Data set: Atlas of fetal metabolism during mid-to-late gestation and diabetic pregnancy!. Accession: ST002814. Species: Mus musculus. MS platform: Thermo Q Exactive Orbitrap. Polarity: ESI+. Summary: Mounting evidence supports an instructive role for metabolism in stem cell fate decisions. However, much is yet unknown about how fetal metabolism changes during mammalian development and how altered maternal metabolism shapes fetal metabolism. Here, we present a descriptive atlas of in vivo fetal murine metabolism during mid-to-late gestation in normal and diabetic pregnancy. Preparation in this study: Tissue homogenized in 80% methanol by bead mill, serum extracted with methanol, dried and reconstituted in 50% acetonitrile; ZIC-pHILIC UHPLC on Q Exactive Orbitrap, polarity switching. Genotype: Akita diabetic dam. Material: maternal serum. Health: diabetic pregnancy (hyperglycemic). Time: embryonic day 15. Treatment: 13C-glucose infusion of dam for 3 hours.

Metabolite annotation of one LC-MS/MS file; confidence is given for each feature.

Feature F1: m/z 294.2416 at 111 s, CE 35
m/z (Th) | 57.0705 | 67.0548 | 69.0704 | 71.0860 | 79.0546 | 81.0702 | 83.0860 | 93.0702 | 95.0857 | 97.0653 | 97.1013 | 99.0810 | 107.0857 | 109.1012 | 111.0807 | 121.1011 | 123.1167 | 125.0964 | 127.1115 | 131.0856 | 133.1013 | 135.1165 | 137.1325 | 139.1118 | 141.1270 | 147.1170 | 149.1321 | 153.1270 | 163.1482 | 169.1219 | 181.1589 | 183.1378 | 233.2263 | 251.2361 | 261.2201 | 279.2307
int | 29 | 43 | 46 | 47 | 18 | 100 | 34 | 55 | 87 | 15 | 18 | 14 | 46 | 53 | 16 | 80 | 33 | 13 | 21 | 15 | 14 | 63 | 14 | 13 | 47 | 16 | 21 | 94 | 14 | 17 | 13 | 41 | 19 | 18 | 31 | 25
assignment | C4H9+ | C5H7+ | C5H9+ | C5H11+ | C6H7+ | C6H9+ | C6H11+ | C7H9+ | C7H11+ | C6H9O+ | C7H13+ | C6H11O+ | C8H11+ | C8H13+ | C7H11O+ | C9H13+ | C9H15+ | C8H13O+ | C8H15O+ | C10H11+ | C10H13+ | C10H15+ | C10H17+ | C9H15O+ | C9H17O+ | C11H15+ | C11H17+ | C10H17O+ | C12H19+ | C10H17O2+ | C12H21O+ | C11H19O2+ | C17H29+ loss of CH3NO2 | C17H31O+ loss of HNCO | - | -
Interpretation: Tentative composition C18H32NO2+. Estimated probability 0.88.

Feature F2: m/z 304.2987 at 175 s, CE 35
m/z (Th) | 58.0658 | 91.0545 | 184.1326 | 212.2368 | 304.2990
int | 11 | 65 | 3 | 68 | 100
assignment | C3H8N+ | C7H7+ | - | C14H30N+ loss of C7H8 | C21H38N+ precursor
Interpretation: The ion is C21H38N+. Likely class: Benzene and substituted derivatives. Estimated probability 1.00.

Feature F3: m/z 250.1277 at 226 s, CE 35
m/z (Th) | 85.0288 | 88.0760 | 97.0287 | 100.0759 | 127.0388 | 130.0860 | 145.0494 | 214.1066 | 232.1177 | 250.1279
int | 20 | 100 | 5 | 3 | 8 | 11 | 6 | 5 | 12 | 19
assignment | C4H5O2+ | C4H10NO+ | C5H5O2+ | - | C6H7O3+ | C6H12NO2+ | C6H9O4+ | C10H16NO4+ loss of 2 H2O | C10H18NO5+ loss of H2O | C10H20NO6+ precursor
Interpretation: C10H20NO6+; most likely C10H19NO6 as [M+H]+. No structure assigned. Estimated probability 0.91.
Structure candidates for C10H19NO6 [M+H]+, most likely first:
2-(hydroxymethyl)-6-morpholin-4-yloxane-3,4,5-triol, OCC1OC(N2CCOCC2)C(O)C(O)C1O: 0.09
N-[3,4,5-trihydroxy-6-(hydroxymethyl)oxan-2-yl]butanamide, CCCC(=O)NC1OC(CO)C(O)C(O)C1O: 0.03
something else: 0.88

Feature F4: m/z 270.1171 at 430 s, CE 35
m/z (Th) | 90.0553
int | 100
assignment | C3H8NO2+
Interpretation: The ion is C9H20NO8+. This ion alone may not settle the call. Estimated probability 0.96.

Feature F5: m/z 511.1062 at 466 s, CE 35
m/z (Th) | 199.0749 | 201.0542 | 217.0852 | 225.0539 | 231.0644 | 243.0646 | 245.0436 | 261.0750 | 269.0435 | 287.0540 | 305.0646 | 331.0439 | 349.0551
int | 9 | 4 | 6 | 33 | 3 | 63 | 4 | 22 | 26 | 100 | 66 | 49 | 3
assignment | C13H11O2+ | - | C13H13O3+ | C14H9O3+ | - | C14H11O4+ | C13H9O5+ | C14H13O5+ | C15H9O5+ | C15H11O6+ | C15H13O7+ | C16H11O8+ | -
Interpretation: C22H23O14+ fits the precursor and fragments; [M+H]+ of C22H22O14. Structure not assigned.

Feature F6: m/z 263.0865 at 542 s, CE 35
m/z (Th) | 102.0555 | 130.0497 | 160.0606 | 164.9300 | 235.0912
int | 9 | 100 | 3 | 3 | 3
assignment | C4H8NO2+ | C5H8NO3+ | - | - | -
Interpretation: C9H15N2O7+; most likely C9H14N2O7 as [M+H]+. No structure assigned. Likely class: Carboxylic acids and derivatives. Estimated probability 0.97.
Structure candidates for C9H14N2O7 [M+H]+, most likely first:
O=CN(CCN(CC(=O)O)CC(=O)O)CC(=O)O (in silico): 0.21
something else: 0.79

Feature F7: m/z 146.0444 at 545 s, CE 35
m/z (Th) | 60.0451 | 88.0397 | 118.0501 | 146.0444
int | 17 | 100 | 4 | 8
assignment | C2H6NO+ loss of C3H2O3 | C3H6NO2+ loss of C2H2O2 | - | C5H8NO4+ precursor
Interpretation: The ion is C5H8NO4+. Estimated probability 0.95.
Structure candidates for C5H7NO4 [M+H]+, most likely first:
2-(2,3-dioxopropylamino)acetic acid, O=CC(=O)CNCC(=O)O: 0.14
1,3,6-dioxazocane-4,8-dione, O=C1CNCC(=O)OCO1: 0.05
something else: 0.81

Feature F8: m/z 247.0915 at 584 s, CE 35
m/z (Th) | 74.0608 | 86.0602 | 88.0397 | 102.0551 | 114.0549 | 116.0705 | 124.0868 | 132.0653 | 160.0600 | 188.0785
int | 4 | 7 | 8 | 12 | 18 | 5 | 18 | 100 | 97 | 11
assignment | - | C4H8NO+ | C3H6NO2+ | C4H8NO2+ | C5H8NO2+ | C5H10NO2+ | - | C5H10NO3+ | C6H10NO4+ loss of C3H5NO2 | -
Interpretation: The ion is C9H15N2O6+. Likely class: Carboxylic acids and derivatives. Estimated probability 1.00.
Structure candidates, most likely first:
O=C(O)CN(CO)CCN(CC(=O)O)CC(=O)O as [M+H-H2O]+: 0.17
C=[N+](CCN(CC(=O)O)CC(=O)O)CC(=O)O as [M]+: 0.06
something else: 0.77

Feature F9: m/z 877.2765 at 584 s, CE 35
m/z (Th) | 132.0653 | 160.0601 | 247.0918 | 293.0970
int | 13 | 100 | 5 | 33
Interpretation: Unknown.

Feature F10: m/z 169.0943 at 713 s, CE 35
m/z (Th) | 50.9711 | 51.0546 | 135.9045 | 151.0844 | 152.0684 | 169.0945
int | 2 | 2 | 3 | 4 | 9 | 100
assignment | - | - | - | C6H12N2NaO+ loss of H2O | C6H11NNaO2+ loss of NH3 | C6H14N2NaO2+ precursor
Interpretation: The ion is C6H14N2NaO2+. Estimated probability 0.91.
